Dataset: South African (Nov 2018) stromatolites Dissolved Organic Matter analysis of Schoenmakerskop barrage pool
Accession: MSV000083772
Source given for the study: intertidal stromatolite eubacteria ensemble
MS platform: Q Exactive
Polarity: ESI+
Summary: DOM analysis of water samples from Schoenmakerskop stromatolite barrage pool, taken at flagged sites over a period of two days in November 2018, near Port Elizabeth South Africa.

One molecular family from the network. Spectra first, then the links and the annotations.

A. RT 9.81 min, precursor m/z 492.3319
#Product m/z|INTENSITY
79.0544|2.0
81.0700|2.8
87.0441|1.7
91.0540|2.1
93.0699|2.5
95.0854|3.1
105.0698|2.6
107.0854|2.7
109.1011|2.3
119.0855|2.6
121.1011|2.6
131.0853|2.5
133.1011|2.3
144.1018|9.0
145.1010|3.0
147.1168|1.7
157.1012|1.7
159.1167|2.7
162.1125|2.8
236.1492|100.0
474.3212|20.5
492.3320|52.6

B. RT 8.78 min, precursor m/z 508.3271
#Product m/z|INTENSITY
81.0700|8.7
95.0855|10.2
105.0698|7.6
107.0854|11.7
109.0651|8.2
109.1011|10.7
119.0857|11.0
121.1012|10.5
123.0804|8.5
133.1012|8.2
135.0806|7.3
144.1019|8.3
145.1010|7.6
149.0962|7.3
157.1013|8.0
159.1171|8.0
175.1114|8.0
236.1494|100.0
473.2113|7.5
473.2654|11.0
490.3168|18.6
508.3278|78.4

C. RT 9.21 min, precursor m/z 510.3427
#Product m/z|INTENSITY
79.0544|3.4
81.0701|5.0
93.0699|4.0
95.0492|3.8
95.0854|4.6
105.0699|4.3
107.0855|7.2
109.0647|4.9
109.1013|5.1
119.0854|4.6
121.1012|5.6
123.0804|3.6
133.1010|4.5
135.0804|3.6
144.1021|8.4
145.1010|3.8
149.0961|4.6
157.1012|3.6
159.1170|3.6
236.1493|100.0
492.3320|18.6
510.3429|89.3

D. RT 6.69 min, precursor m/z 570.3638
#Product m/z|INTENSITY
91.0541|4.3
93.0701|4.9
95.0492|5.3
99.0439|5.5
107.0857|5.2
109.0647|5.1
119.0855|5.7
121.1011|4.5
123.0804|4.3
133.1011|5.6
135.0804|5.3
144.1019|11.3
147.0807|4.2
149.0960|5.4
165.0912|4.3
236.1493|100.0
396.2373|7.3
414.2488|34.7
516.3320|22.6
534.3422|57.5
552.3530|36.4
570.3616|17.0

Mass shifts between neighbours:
C - A: 18.0107 (+H2O)
D - A: 78.0319 (+C2H6O3)
C - B: 2.0156 (+H2)

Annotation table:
A: lyso-DGTS or lyso-DGTA betaine lipid; LDGTS 18:5; C28H45NO6; [M+H]+.
C: Likely formula C28H47NO7 ([M+H]+, ion C28H48NO7+).
D: Likely formula C30H51NO9 ([M+H]+, ion C30H52NO9+).
B: Composition C28H46NO7+; not identified further.
